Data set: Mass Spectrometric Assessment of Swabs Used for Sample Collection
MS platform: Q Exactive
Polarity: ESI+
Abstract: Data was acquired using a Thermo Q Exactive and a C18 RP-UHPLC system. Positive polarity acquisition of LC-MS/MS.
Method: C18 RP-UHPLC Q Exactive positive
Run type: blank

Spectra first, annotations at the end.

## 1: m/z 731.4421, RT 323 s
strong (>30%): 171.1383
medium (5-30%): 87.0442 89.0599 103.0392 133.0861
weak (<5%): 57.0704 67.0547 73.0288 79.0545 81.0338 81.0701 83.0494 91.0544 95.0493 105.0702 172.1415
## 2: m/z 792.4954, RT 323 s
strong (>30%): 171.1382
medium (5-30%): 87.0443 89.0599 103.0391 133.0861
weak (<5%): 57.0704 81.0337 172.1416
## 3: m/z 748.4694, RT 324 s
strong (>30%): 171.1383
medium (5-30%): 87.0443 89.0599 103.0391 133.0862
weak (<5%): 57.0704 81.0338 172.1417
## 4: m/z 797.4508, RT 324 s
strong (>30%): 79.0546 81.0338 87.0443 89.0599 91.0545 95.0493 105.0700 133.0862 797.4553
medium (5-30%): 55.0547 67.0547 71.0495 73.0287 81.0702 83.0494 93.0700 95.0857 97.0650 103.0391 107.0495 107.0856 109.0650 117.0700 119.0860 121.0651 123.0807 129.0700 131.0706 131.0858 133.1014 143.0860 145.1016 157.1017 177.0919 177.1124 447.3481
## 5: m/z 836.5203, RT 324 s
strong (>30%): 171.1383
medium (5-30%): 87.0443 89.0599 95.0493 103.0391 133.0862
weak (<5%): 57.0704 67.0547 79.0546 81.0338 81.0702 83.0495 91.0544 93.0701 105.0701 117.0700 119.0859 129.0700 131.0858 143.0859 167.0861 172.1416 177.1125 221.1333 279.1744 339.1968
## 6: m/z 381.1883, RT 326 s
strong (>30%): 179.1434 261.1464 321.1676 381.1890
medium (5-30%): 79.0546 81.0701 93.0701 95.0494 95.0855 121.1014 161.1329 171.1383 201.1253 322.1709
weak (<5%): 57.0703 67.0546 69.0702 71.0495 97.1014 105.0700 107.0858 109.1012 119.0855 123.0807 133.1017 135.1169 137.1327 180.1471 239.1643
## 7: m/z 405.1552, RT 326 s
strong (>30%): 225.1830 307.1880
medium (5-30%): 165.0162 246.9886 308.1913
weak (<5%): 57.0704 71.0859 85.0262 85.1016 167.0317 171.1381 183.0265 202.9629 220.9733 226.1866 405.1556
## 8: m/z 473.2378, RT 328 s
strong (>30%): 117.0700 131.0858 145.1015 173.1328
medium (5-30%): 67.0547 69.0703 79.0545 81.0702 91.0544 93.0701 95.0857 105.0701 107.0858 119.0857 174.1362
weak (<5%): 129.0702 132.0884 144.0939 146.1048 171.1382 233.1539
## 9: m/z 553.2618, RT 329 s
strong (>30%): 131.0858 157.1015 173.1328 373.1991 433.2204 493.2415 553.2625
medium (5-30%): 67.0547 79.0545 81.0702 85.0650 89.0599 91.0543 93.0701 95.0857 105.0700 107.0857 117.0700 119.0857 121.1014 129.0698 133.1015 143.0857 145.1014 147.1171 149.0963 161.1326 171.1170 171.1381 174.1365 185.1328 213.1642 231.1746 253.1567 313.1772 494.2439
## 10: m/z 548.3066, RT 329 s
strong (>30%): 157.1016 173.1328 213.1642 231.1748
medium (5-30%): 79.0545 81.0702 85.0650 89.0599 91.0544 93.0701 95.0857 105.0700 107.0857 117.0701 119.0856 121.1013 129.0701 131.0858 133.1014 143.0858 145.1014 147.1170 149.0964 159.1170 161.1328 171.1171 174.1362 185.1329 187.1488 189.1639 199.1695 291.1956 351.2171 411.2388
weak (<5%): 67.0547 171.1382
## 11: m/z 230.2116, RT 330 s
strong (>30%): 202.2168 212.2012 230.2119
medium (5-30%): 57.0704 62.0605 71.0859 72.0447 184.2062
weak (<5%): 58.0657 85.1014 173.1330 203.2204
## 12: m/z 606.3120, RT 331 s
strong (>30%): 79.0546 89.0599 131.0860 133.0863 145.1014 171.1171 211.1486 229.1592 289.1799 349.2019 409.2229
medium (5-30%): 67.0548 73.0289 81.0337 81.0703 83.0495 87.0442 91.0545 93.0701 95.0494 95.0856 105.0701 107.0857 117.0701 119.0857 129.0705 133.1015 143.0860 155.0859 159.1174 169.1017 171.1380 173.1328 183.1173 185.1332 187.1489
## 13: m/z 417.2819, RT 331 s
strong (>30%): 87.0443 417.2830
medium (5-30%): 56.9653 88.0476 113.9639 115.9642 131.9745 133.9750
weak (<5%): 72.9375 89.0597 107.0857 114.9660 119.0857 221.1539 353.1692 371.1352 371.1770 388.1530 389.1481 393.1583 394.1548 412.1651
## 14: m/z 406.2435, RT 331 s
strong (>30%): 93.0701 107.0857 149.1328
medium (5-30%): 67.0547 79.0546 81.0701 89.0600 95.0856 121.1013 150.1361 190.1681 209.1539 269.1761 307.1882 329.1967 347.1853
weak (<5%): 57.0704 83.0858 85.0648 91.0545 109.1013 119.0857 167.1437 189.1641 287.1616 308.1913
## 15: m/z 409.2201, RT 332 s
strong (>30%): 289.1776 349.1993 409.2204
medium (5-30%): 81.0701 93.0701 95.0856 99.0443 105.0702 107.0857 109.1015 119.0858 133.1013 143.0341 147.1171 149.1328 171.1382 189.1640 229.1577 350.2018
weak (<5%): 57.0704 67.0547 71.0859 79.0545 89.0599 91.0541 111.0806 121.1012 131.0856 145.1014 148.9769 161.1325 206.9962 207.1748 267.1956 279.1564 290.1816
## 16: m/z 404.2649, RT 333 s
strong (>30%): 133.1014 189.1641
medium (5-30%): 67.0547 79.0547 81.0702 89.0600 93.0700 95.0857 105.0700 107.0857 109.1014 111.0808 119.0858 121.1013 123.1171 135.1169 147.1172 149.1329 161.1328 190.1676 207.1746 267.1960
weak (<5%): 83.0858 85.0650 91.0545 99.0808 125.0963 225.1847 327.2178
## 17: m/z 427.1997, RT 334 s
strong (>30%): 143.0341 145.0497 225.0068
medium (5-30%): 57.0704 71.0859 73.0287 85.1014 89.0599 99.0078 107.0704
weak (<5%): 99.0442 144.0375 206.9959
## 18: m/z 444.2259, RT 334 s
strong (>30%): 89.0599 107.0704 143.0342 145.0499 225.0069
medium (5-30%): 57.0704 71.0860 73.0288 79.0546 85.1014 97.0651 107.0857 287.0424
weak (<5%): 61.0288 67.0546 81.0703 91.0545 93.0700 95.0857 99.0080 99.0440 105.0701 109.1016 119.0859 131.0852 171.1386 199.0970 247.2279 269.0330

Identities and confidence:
1 (731.4421): Ion formula C34H67O16+; adduct and structure open. Likely class: Carboxylic acids and derivatives.
Fragment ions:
- 171.1383 = C10H19O2+
- 103.0392 = C4H7O3+
- 89.0599 = C4H9O2+
- 87.0442 = C4H7O2+
- 81.0338 = C5H5O+
- 57.0704 = C4H9+
2 (792.4954): C36H74NO17+; most likely C36H70O17 as [M+NH4]+. No structure assigned.
Fragment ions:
- 171.1382 = C10H19O2+
- 103.0391 = C4H7O3+
- 89.0599 = C4H9O2+
- 87.0443 = C4H7O2+
3 (748.4694): C34H70NO16+; most likely C34H66O16 as [M+NH4]+. No structure assigned. Likely class: Carboxylic acids and derivatives.
Possible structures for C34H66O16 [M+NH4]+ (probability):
- CCCCCCCC(=O)OCCOCCOCCOCCOCCOCCOCCOCCOCCOCCOCCOCCOCC(=O)O 0.46
- something else 0.54
Fragment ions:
- 171.1383 = C10H19O2+
- 103.0391 = C4H7O3+
- 89.0599 = C4H9O2+
- 87.0443 = C4H7O2+
4 (797.4508): C36H70NaO17+; most likely C36H70O17 as [M+Na]+. No structure assigned. Likely class: Carboxylic acids and derivatives. Another ion of the same compound would help confirm this.
Fragment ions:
- 797.4553 = C36H70NaO17+ (precursor)
- 177.0919 = C11H13O2+
- 157.1017 = C12H13+
- 145.1016 = C11H13+
- 143.0860 = C11H11+
- 131.0858 = C10H11+
- 131.0706 = C6H11O3+
- 129.0700 = C10H9+
- 123.0807 = C8H11O+
- 121.0651 = C8H9O+
- 119.0860 = C9H11+
- 117.0700 = C9H9+
- 109.0650 = C7H9O+
- 107.0856 = C8H11+
- 107.0495 = C7H7O+
- 105.0700 = C8H9+
- 103.0391 = C4H7O3+
- 97.0650 = C6H9O+
- 95.0857 = C7H11+
- 95.0493 = C6H7O+
- 93.0700 = C7H9+
- 91.0545 = C7H7+
- 89.0599 = C4H9O2+
- 87.0443 = C4H7O2+
- 83.0494 = C5H7O+
- 81.0702 = C6H9+
- 81.0338 = C5H5O+
- 79.0546 = C6H7+
- 73.0287 = C3H5O2+
- 71.0495 = C4H7O+
- 67.0547 = C5H7+
- 55.0547 = C4H7+
5 (836.5203): C38H78NO18+; most likely C38H74O18 as [M+NH4]+. No structure assigned.
Possible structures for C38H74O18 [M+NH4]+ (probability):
- CCCCCCCC(=O)OCCOCCOCCOCCOCCOCCOCCOCCOCCOCCOCCOCCOCCOCCOCC(=O)O (in silico) 0.09
- CC(C)(C)OC(=O)COCCOCCOCCOCCOCCOCCOCCOCCOCCOCCOCCOCCOCCOCC(=O)OC(C)(C)C 0.04
- CCCCC(CC)C(=O)OCCOCCOCCOCCOCCOCCOCCOCCOCCOCCOCCOCCOCCOCCOCC(=O)O (in silico) 0.03
- something else 0.84
Fragment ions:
- 339.1968 = C22H27O3+
- 279.1744 = C20H23O+
- 171.1383 = C10H19O2+
- 103.0391 = C4H7O3+
- 95.0493 = C6H7O+
- 91.0544 = C7H7+
- 89.0599 = C4H9O2+
- 87.0443 = C4H7O2+
6 (381.1883): C18H30NaO7+; most likely C18H30O7 as [M+Na]+. No structure assigned.
Fragment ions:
- 381.1890 = C18H30NaO7+ (precursor)
- 321.1676 = C16H26NaO5+
- 261.1464 = C14H22NaO3+
- 239.1643 = C14H23O3+
- 201.1253 = C12H18NaO+
- 179.1434 = C12H19O+
- 171.1383 = C10H19O2+
- 161.1329 = C12H17+
- 137.1327 = C10H17+
- 135.1169 = C10H15+
- 123.0807 = C8H11O+
- 121.1014 = C9H13+
- 119.0855 = C9H11+
- 109.1012 = C8H13+
- 107.0858 = C8H11+
- 105.0700 = C8H9+
- 95.0855 = C7H11+
- 95.0494 = C6H7O+
- 93.0701 = C7H9+
- 81.0701 = C6H9+
- 79.0546 = C6H7+
- 71.0495 = C4H7O+
- 67.0546 = C5H7+
- 57.0703 = C4H9+
7 (405.1552): C16H30NaO8S+; most likely C16H30O8S as [M+Na]+. No structure assigned.
Possible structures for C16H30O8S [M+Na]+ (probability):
- 4-(2-decoxyethoxy)-4-oxo-3-sulfobutanoic acid, CCCCCCCCCCOCCOC(=O)C(CC(=O)O)S(=O)(=O)O 0.24
- CCCCCCCCCCOCCOC(=O)CC(C(=O)O)S(=O)(=O)O (in silico) 0.13
- something else 0.63
Fragment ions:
- 405.1556 = C16H30NaO8S+ (precursor)
- 307.1880 = C16H28NaO4+
- 246.9886 = C6H8NaO7S+
- 225.1830 = C12H26NaO2+
- 57.0704 = C4H9+
8 (473.2378): Ion formula C23H37O10+; adduct and structure open.
Fragment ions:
- 173.1328 = C13H17+
- 145.1015 = C11H13+
- 131.0858 = C10H11+
- 119.0857 = C9H11+
- 117.0700 = C9H9+
- 107.0858 = C8H11+
- 105.0701 = C8H9+
- 95.0857 = C7H11+
- 93.0701 = C7H9+
- 91.0544 = C7H7+
- 81.0702 = C6H9+
- 79.0545 = C6H7+
- 69.0703 = C5H9+
- 67.0547 = C5H7+
9 (553.2618): C26H42NaO11+; most likely C26H42O11 as [M+Na]+. No structure assigned.
Fragment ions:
- 553.2625 = C26H42NaO11+ (precursor)
- 493.2415 = C24H38NaO9+
- 373.1991 = C20H30NaO5+
- 313.1772 = C18H26NaO3+
- 253.1567 = C16H22NaO+
- 231.1746 = C16H23O+
- 213.1642 = C16H21+
- 185.1328 = C14H17+
- 173.1328 = C13H17+
- 171.1381 = C10H19O2+
- 171.1170 = C13H15+
- 161.1326 = C12H17+
- 157.1015 = C12H13+
- 149.0963 = C10H13O+
- 147.1171 = C11H15+
- 145.1014 = C11H13+
- 143.0857 = C11H11+
- 131.0858 = C10H11+
- 129.0698 = C10H9+
- 121.1014 = C9H13+
- 119.0857 = C9H11+
- 117.0700 = C9H9+
- 107.0857 = C8H11+
- 105.0700 = C8H9+
- 95.0857 = C7H11+
- 93.0701 = C7H9+
- 91.0543 = C7H7+
- 89.0599 = C4H9O2+
- 85.0650 = C5H9O+
- 81.0702 = C6H9+
- 79.0545 = C6H7+
- 67.0547 = C5H7+
10 (548.3066): C26H46NO11+; most likely C26H42O11 as [M+NH4]+. No structure assigned.
Fragment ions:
- 411.2388 = C22H35O7+
- 351.2171 = C20H31O5+
- 291.1956 = C18H27O3+
- 231.1748 = C16H23O+
- 213.1642 = C16H21+
- 199.1695 = C12H23O2+
- 189.1639 = C14H21+
- 187.1488 = C14H19+
- 185.1329 = C14H17+
- 173.1328 = C13H17+
- 171.1382 = C10H19O2+
- 171.1171 = C13H15+
- 161.1328 = C12H17+
- 159.1170 = C12H15+
- 157.1016 = C12H13+
- 149.0964 = C10H13O+
- 147.1170 = C11H15+
- 145.1014 = C11H13+
- 143.0858 = C11H11+
- 131.0858 = C10H11+
- 129.0701 = C10H9+
- 121.1013 = C9H13+
- 119.0856 = C9H11+
- 117.0701 = C9H9+
- 107.0857 = C8H11+
- 105.0700 = C8H9+
- 95.0857 = C7H11+
- 93.0701 = C7H9+
- 91.0544 = C7H7+
- 89.0599 = C4H9O2+
- 85.0650 = C5H9O+
- 81.0702 = C6H9+
- 79.0545 = C6H7+
- 67.0547 = C5H7+
11 (230.2116): C13H28NO2+; most likely C13H27NO2 as [M+H]+. No structure assigned.
Fragment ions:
- 230.2119 = C13H28NO2+ (precursor)
- 212.2012 = C13H26NO+
- 202.2168 = C12H28NO+
- 184.2062 = C12H26N+
- 85.1014 = C6H13+
- 72.0447 = C3H6NO+
- 71.0859 = C5H11+
- 62.0605 = C2H8NO+
- 57.0704 = C4H9+
12 (606.3120): C28H48NO13+; most likely C28H44O13 as [M+NH4]+. No structure assigned.
Fragment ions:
- 409.2229 = C22H33O7+
- 349.2019 = C20H29O5+
- 289.1799 = C18H25O3+
- 229.1592 = C16H21O+
- 211.1486 = C16H19+
- 187.1489 = C14H19+
- 185.1332 = C14H17+
- 183.1173 = C14H15+
- 173.1328 = C13H17+
- 171.1380 = C10H19O2+
- 171.1171 = C13H15+
- 169.1017 = C13H13+
- 159.1174 = C12H15+
- 155.0859 = C12H11+
- 145.1014 = C11H13+
- 143.0860 = C11H11+
- 131.0860 = C10H11+
- 129.0705 = C10H9+
- 119.0857 = C9H11+
- 117.0701 = C9H9+
- 107.0857 = C8H11+
- 105.0701 = C8H9+
- 95.0856 = C7H11+
- 95.0494 = C6H7O+
- 93.0701 = C7H9+
- 91.0545 = C7H7+
- 89.0599 = C4H9O2+
- 87.0442 = C4H7O2+
- 83.0495 = C5H7O+
- 81.0703 = C6H9+
- 81.0337 = C5H5O+
- 79.0546 = C6H7+
- 73.0289 = C3H5O2+
- 67.0548 = C5H7+
13 (417.2819): C20H42NaO7+; most likely C20H42O7 as [M+Na]+. No structure assigned. Another ion of the same compound would help confirm this.
Fragment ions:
- 417.2830 = C20H42NaO7+ (precursor)
- 119.0857 = C9H11+
- 89.0597 = C4H9O2+
- 87.0443 = C4H7O2+
14 (406.2435): C19H36NO8+; most likely C19H32O8 as [M+NH4]+. No structure assigned. Likely class: Carboxylic acids and derivatives.
Fragment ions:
- 329.1967 = C17H29O6+
- 269.1761 = C15H25O4+
- 209.1539 = C13H21O2+
- 149.1328 = C11H17+
- 121.1013 = C9H13+
- 107.0857 = C8H11+
- 95.0856 = C7H11+
- 93.0701 = C7H9+
- 89.0600 = C4H9O2+
- 85.0648 = C5H9O+
- 81.0701 = C6H9+
- 79.0546 = C6H7+
- 67.0547 = C5H7+
15 (409.2201): C20H34NaO7+; most likely C20H34O7 as [M+Na]+. No structure assigned.
Fragment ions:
- 409.2204 = C20H34NaO7+ (precursor)
- 349.1993 = C18H30NaO5+
- 289.1776 = C16H26NaO3+
- 279.1564 = C14H24NaO4+
- 229.1577 = C14H22NaO+
- 189.1640 = C14H21+
- 171.1382 = C10H19O2+
- 149.1328 = C11H17+
- 147.1171 = C11H15+
- 143.0341 = C6H7O4+
- 121.1012 = C9H13+
- 119.0858 = C9H11+
- 109.1015 = C8H13+
- 107.0857 = C8H11+
- 105.0702 = C8H9+
- 99.0443 = C5H7O2+
- 95.0856 = C7H11+
- 93.0701 = C7H9+
- 89.0599 = C4H9O2+
- 81.0701 = C6H9+
- 79.0545 = C6H7+
- 67.0547 = C5H7+
- 57.0704 = C4H9+
16 (404.2649): C20H38NO7+; most likely C20H34O7 as [M+NH4]+. No structure assigned.
Fragment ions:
- 327.2178 = C18H31O5+
- 267.1960 = C16H27O3+
- 207.1746 = C14H23O+
- 189.1641 = C14H21+
- 161.1328 = C12H17+
- 149.1329 = C11H17+
- 147.1172 = C11H15+
- 135.1169 = C10H15+
- 125.0963 = C8H13O+
- 123.1171 = C9H15+
- 121.1013 = C9H13+
- 119.0858 = C9H11+
- 111.0808 = C7H11O+
- 109.1014 = C8H13+
- 107.0857 = C8H11+
- 105.0700 = C8H9+
- 95.0857 = C7H11+
- 93.0700 = C7H9+
- 89.0600 = C4H9O2+
- 81.0702 = C6H9+
- 79.0547 = C6H7+
- 67.0547 = C5H7+
17 (427.1997): C18H35O9S+; most likely C18H34O9S as [M+H]+. No structure assigned.
Possible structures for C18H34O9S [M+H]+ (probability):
- CCCCCCCCCCOCCOCCOC(=O)CC(C(=O)O)S(=O)(=O)O (in silico) 0.09
- CCCCCCCCCCOCCOCCOC(=O)C(CC(=O)O)S(=O)(=O)O (in silico) 0.07
- something else 0.84
Fragment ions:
- 225.0068 = C6H9O7S+
- 145.0497 = C6H9O4+
- 143.0341 = C6H7O4+
- 107.0704 = C4H11O3+
- 99.0442 = C5H7O2+
- 99.0078 = C4H3O3+
- 89.0599 = C4H9O2+
- 85.1014 = C6H13+
- 73.0287 = C3H5O2+
- 71.0859 = C5H11+
- 57.0704 = C4H9+
18 (444.2259): C18H38NO9S+; most likely C18H34O9S as [M+NH4]+. No structure assigned.
Possible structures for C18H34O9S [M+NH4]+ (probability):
- CCCCCCCCCCOCCOCCOC(=O)CC(C(=O)O)S(=O)(=O)O (in silico) 0.08
- CCCCCCCCCCOCCOCCOC(=O)C(CC(=O)O)S(=O)(=O)O (in silico) 0.05
- something else 0.87
Fragment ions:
- 287.0424 = C8H15O9S+
- 225.0069 = C6H9O7S+
- 145.0499 = C6H9O4+
- 143.0342 = C6H7O4+
- 107.0857 = C8H11+
- 107.0704 = C4H11O3+
- 97.0651 = C6H9O+
- 89.0599 = C4H9O2+
- 85.1014 = C6H13+
- 79.0546 = C6H7+
- 73.0288 = C3H5O2+
- 71.0860 = C5H11+
- 57.0704 = C4H9+
